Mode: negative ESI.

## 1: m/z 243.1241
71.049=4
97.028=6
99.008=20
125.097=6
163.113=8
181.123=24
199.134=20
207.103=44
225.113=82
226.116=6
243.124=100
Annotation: Neutral formula C12H20O5 ([M-H]-); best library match 4-Oxododecanedioic acid, SMILES O=C(O)CCCCCCCC(=O)CCC(=O)O. In shorthand, FA 12:2;O3. Belongs to Keto acids and derivatives. CE 27.5.
Peak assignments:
125.097 C8H13O-
163.113 C11H15O-
181.123 C11H17O2-
199.134 C11H19O3-
207.103 C12H15O3-
225.113 C12H17O4-
243.124 C12H19O5- (precursor)

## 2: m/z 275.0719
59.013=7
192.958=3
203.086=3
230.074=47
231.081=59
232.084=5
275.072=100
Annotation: Ion formula C18H11O3-; adduct and structure open. CE 27.5.
Peak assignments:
203.086 C16H11-
230.074 C17H10O-•
231.081 C17H11O-
275.072 C18H11O3- (precursor)

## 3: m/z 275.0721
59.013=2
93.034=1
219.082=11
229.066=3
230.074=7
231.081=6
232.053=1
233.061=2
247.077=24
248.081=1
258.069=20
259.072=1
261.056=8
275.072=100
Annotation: Ion formula C18H11O3-; adduct and structure open. CE 27.5.
Peak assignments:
219.082 C16H11O-
229.066 C17H9O-
230.074 C17H10O-•
231.081 C17H11O-
233.061 C16H9O2-
247.077 C17H11O2-
258.069 C18H10O2-•
261.056 C17H9O3-
275.072 C18H11O3- (precursor)

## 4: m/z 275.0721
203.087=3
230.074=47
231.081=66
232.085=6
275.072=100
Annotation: Ion formula C18H11O3-; adduct and structure open. CE 27.5.
Peak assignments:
203.087 C16H11-
230.074 C17H10O-•
231.081 C17H11O-
275.072 C18H11O3- (precursor)

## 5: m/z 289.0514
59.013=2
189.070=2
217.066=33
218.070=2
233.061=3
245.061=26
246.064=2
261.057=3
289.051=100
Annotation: Likely formula C18H10O4 ([M-H]-, ion C18H9O4-). CE 27.5.
Possible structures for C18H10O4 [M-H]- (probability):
2-(4-hydroxyphenyl)naphthalic anhydride, O=C1OC(=O)c2c(-c3ccc(O)cc3)ccc3cccc1c23 39%
other 61%
Peak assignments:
189.070 C15H9-
217.066 C16H9O-
233.061 C16H9O2-
245.061 C17H9O2-
261.057 C17H9O3-
289.051 C18H9O4- (precursor)

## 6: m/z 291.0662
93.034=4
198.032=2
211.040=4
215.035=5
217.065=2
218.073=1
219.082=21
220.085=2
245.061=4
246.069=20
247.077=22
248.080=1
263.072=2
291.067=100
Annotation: Ion formula C18H11O4-; adduct and structure open. CE 27.5.
Peak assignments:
211.040 C13H7O3-
215.035 C12H7O4-
219.082 C16H11O-
245.061 C17H9O2-
246.069 C17H10O2-•
247.077 C17H11O2-
263.072 C17H11O3-
291.067 C18H11O4- (precursor)

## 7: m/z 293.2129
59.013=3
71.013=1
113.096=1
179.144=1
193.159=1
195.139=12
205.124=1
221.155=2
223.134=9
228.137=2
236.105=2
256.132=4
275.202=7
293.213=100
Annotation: Ion formula C18H29O3-; adduct and structure open. Class: Fatty Acyls. CE 27.5.
Peak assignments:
179.144 C12H19O-
193.159 C13H21O-
195.139 C12H19O2-
205.124 C13H17O2-
221.155 C14H21O2-
223.134 C13H19O3-
275.202 C18H27O2-
293.213 C18H29O3- (precursor)

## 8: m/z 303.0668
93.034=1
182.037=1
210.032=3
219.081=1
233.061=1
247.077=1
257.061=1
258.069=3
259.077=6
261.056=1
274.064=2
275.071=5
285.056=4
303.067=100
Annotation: Ion formula C19H11O4-; adduct and structure open. CE 27.5.
Peak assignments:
219.081 C16H11O-
233.061 C16H9O2-
247.077 C17H11O2-
258.069 C18H10O2-•
259.077 C18H11O2-
261.056 C17H9O3-
274.064 C18H10O3-•
275.071 C18H11O3-
303.067 C19H11O4- (precursor)

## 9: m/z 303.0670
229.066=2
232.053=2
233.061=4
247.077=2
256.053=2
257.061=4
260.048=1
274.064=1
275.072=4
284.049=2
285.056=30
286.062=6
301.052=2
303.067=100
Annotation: Ion formula C19H11O4-; adduct and structure open. CE 27.5.
Peak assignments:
229.066 C17H9O-
233.061 C16H9O2-
247.077 C17H11O2-
275.072 C18H11O3-
303.067 C19H11O4- (precursor)

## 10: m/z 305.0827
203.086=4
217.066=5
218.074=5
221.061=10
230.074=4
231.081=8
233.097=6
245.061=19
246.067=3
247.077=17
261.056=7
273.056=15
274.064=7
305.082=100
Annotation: Ion formula C19H13O4-; adduct and structure open. CE 27.5.
Peak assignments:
203.086 C16H11-
217.066 C16H9O-
218.074 C16H10O-•
221.061 C15H9O2-
230.074 C17H10O-•
231.081 C17H11O-
233.097 C17H13O-
245.061 C17H9O2-
247.077 C17H11O2-
261.056 C17H9O3-
274.064 C18H10O3-•
305.082 C19H13O4- (precursor)

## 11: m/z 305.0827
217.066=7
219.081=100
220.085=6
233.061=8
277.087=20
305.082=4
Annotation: Ion formula C19H13O4-; adduct and structure open. CE 27.5.
Peak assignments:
217.066 C16H9O-
219.081 C16H11O-
233.061 C16H9O2-
277.087 C18H13O3-
305.082 C19H13O4- (precursor)

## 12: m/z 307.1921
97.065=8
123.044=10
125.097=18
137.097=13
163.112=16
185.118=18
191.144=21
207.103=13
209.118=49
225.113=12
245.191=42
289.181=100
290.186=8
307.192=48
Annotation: Ion formula C18H27O4-; adduct and structure open. CE 27.5.
Peak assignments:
125.097 C8H13O-
137.097 C9H13O-
185.118 C10H17O3-
191.144 C13H19O-
207.103 C12H15O3-
209.118 C12H17O3-
225.113 C12H17O4-
245.191 C17H25O-
289.181 C18H25O3-
307.192 C18H27O4- (precursor)

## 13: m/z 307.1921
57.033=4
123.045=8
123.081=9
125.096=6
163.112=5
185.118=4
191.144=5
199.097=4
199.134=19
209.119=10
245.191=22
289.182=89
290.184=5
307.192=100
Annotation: Ion formula C18H27O4-; adduct and structure open. CE 27.5.
Peak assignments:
123.045 C7H7O2-
123.081 C8H11O-
185.118 C10H17O3-
191.144 C13H19O-
199.097 C10H15O4-
199.134 C11H19O3-
209.119 C12H17O3-
245.191 C17H25O-
289.182 C18H25O3-
307.192 C18H27O4- (precursor)

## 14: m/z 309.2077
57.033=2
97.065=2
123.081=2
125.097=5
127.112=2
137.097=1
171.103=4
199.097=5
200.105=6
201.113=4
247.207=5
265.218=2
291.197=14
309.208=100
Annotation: Ion formula C18H29O4-; adduct and structure open. Class: Fatty Acyls. CE 27.5.
Peak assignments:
123.081 C8H11O-
125.097 C8H13O-
137.097 C9H13O-
171.103 C9H15O3-
199.097 C10H15O4-
247.207 C17H27O-
265.218 C17H29O2-
291.197 C18H27O3-
309.208 C18H29O4- (precursor)

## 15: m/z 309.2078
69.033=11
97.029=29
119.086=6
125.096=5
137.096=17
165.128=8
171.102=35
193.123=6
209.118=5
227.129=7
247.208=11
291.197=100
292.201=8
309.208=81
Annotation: Ion formula C18H29O4-; adduct and structure open. CE 27.5.
Peak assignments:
171.102 C9H15O3-
193.123 C12H17O2-
209.118 C12H17O3-
227.129 C12H19O4-
247.208 C17H27O-
291.197 C18H27O3-
309.208 C18H29O4- (precursor)

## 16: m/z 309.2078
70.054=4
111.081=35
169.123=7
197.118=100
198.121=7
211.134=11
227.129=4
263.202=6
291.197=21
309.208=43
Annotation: Ion formula C18H29O4-; adduct and structure open. CE 27.5.
Peak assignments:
169.123 C10H17O2-
197.118 C11H17O3-
211.134 C12H19O3-
227.129 C12H19O4-
263.202 C17H27O2-
291.197 C18H27O3-
309.208 C18H29O4- (precursor)

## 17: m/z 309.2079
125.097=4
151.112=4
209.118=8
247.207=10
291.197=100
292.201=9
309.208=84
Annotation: Ion formula C18H29O4-; adduct and structure open. CE 27.5.
Peak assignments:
125.097 C8H13O-
151.112 C10H15O-
209.118 C12H17O3-
247.207 C17H27O-
291.197 C18H27O3-
309.208 C18H29O4- (precursor)

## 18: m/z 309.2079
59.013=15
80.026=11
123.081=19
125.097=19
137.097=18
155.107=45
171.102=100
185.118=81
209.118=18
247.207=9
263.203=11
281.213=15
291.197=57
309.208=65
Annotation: Ion formula C18H29O4-; adduct and structure open. CE 27.5.
Peak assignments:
125.097 C8H13O-
137.097 C9H13O-
155.107 C9H15O2-
171.102 C9H15O3-
185.118 C10H17O3-
209.118 C12H17O3-
247.207 C17H27O-
263.203 C17H27O2-
281.213 C17H29O3-
291.197 C18H27O3-
309.208 C18H29O4- (precursor)

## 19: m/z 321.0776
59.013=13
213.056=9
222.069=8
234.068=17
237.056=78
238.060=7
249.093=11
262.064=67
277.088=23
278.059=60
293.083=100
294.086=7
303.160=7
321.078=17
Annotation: Ion formula C19H13O5-; adduct and structure open. CE 27.5.
Peak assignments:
213.056 C13H9O3-
234.068 C16H10O2-•
237.056 C15H9O3-
249.093 C17H13O2-
262.064 C17H10O3-•
277.088 C18H13O3-
278.059 C17H10O4-•
293.083 C18H13O4-
321.078 C19H13O5- (precursor)

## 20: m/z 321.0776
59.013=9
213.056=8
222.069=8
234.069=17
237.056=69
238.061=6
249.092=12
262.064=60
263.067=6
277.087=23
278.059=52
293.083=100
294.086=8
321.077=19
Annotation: Ion formula C19H13O5-; adduct and structure open. CE 27.5.
Peak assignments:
213.056 C13H9O3-
234.069 C16H10O2-•
237.056 C15H9O3-
249.092 C17H13O2-
262.064 C17H10O3-•
277.087 C18H13O3-
278.059 C17H10O4-•
293.083 C18H13O4-
321.077 C19H13O5- (precursor)

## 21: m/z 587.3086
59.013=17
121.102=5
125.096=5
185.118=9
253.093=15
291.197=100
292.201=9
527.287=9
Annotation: Ion formula C29H47O12-; adduct and structure open. CE 27.5.
Peak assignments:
185.118 C10H17O3-
253.093 C9H17O8-
291.197 C18H27O3-
527.287 C27H43O10-

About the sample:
Study organism: Musa balbisiana
MS platform: Q Exactive
Study: Reference metabolome of Musa balbisiana, several tissues, redundant spectra removed
